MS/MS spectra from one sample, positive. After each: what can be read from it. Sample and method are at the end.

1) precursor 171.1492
strong (>30%): 154.1228 [C9H16NO+ loss of NH3] 171.1494 [C9H19N2O+ precursor]
medium (5-30%): 84.0810 [C5H10N+ loss of C4H9NO] 86.0966 [C5H12N+ from *CCCCCN] 88.9528 89.0710 [C3H9N2O+ loss of C6H10] 100.1122 [C6H14N+ loss of C3H5NO] 102.0915 [C5H12NO+ loss of C4H7N] 107.0493 125.0710 126.0552 126.0914 [C7H12NO+ loss of C2H7N] 143.1180 [C7H15N2O+ loss of C2H4] 147.9697 154.0867
weak (<5%): 83.0856 [C6H11+ loss of C3H8N2O] 85.0649 [C5H9O+ loss of C4H10N2] 86.0600 [C4H8NO+ from *NC(=O)C=CC] 98.0602 [C5H8NO+ from *CNC(=O)C=CC] 98.0965 [C6H12N+ loss of C3H7NO] 100.0757 [C5H10NO+ from *CNC(=O)C=CC] 165.9798
C9H18N2O, [M+H]+, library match (level 2). SMILES CC=CC(=O)NCCCCCN No standard was run, so an isomer is possible. It comes off at 48 s.

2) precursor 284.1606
strong (>30%): 84.0445 [C4H6NO+] 86.0965 [C5H12N+ loss of C8H10N2O4] 132.1019 [C6H14NO2+ loss of C7H8N2O2] 197.1284 [C10H17N2O2+ loss of C3H5NO2] 243.1340 [C11H19N2O4+ loss of C2H3N]
medium (5-30%): 129.0658 [C5H9N2O2+ loss of C8H13NO2] 141.0658 [C6H9N2O2+ loss of C7H13NO2] 225.1236 [C11H17N2O3+ loss of C2H5NO]
Tentative composition C13H22N3O4+. This ion alone may not settle the call. It comes off at 112 s.

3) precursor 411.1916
strong (>30%): 394.1887 [C23H26N2O4+•]
medium (5-30%): 86.0965 [C5H12N+] 116.0706 [C5H10NO2+] 173.0920 [C7H13N2O3+] 379.1654 [C22H23N2O4+ loss of CH4O] 393.1805 [C23H25N2O4+ loss of H2O] 411.1915 [C23H27N2O5+ precursor]
weak (<5%): 86.0601 98.0600 110.0712 120.0808 126.0550 127.0865 155.0814 187.1081 211.1440 [C11H19N2O2+] 229.1539 239.1385
Ion C23H27N2O5+, likely [M+H]+ of C23H26N2O5; structure open. It comes off at 124 s.
Ranked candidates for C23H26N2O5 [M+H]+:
- Brucine N-oxide, COc1cc2c(cc1OC)C13CC[N+]4([O-])CC5=CCOC6CC(=O)N2C1C6C5CC34, p=28%
- isobrucine N-oxide, COc1cc2c(cc1OC)C13CC[N+]4([O-])CC(=CCO)C(CC14)C1=CCC(=O)N2C13, p=10%
- COc1cc2c(cc1OC)[N+]1([O-])C(=O)CC3OCC=C4CN5CCC26C5CC4C3C61, p=4%
- none of these, p=58%

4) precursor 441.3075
strong (>30%): 84.0811 [C5H10N+] 86.0965 [C5H12N+] 102.0914 [C5H12NO+] 123.1167 [C9H15+] 169.1337 [C9H17N2O+] 183.1485 [C10H19N2O+] 197.1284 [C10H17N2O2+] 202.1076 [C9H16NO4+] 211.1439 [C11H19N2O2+] 216.1232 [C10H18NO4+] 328.2223 [C16H30N3O4+ loss of C6H11NO] 334.7269 441.3060 [C22H41N4O5+ precursor]
medium (5-30%): 81.0701 [C6H9+] 120.0807 [C8H10N+] 159.0655 [C7H11O4+] 231.1707 [C11H23N2O3+] 234.1780 284.1866 [C15H26NO4+ loss of C7H15N3O] 284.6839 291.1927 [C13H27N2O5+ loss of C9H14N2] 310.2132 [C16H28N3O3+ loss of C6H13NO2]
Ion C22H41N4O5+, likely [M+H]+ of C22H40N4O5; structure open. It comes off at 149 s.

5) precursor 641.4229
strong (>30%): 86.0966 [C5H12N+] 169.1336 [C9H17N2O+] 197.1284 [C10H17N2O2+] 415.2554 [C19H35N4O6+]
medium (5-30%): 86.0602 [C4H8NO+] 110.0714 [C5H8N3+] 120.0808 [C8H10N+] 136.0759 [C8H10NO+] 199.1803 [C11H23N2O+] 200.1030 [C8H14N3O3+] 219.1339 [C9H19N2O4+] 310.2131 [C16H28N3O3+]
weak (<5%): 84.0445 84.0808 [C5H10N+] 91.9124 115.0867 [C5H11N2O+] 116.0707 129.1025 171.0760 212.1411 227.1756 423.2956
Ion C31H57N6O8+, likely [M+H]+ of C31H56N6O8; structure open. Likely class: Polypeptides. It comes off at 153 s.

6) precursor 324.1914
strong (>30%): 182.1176 [C10H16NO2+ loss of C6H10N2O2] 210.1125 [C11H16NO3+ loss of C5H10N2O]
medium (5-30%): 85.0649 [C5H9O+] 113.0599 [C6H9O2+] 115.0867 [C5H11N2O+] 279.1704 [C15H23N2O3+ loss of CH3NO] 307.1648 [C16H23N2O4+ loss of NH3]
Ion C16H26N3O4+, likely [M+H]+ of C16H25N3O4; structure open. It comes off at 158 s.

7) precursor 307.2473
strong (>30%): 115.1117 [C7H15O+ loss of C9H20O4] 117.0911 [C6H13O2+ loss of C10H22O3] 173.1538 [C10H21O2+ loss of C6H14O3]
medium (5-30%): 101.0959 [C6H13O+] 145.1026 190.9536 204.1145 226.9736 281.1078
Ion C16H35O5+, likely [M+H]+ of C16H34O5; structure open. Likely class: Organooxygen compounds. It comes off at 252 s.

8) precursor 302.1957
strong (>30%): 158.1177 [C8H16NO2+ loss of C7H12O3] 228.1232 [C11H18NO4+ loss of C4H10O]
medium (5-30%): 84.0446 [C4H6NO+] 100.0393 [C4H6NO2+] 102.0552 [C4H8NO2+] 126.0550 [C6H8NO2+ loss of C9H20O3] 154.0500 [C7H8NO3+ loss of C8H20O2] 156.1021 [C8H14NO2+ loss of C7H14O3] 274.2007 [C14H28NO4+ loss of CO]
weak (<5%): 172.0612
Ion C15H28NO5+, likely [M+H]+ of C15H27NO5; structure open. It comes off at 259 s.

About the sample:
Species: Homo sapiens
MS platform: Q Exactive
Study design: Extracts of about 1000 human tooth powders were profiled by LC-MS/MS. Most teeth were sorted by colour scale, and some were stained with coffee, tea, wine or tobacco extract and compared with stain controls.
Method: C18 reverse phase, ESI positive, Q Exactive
Material: tooth powder
Clinical group: no disease reported
Extract: methanol-water (1:1)
Dataset: phase2 1000 teeth
Repository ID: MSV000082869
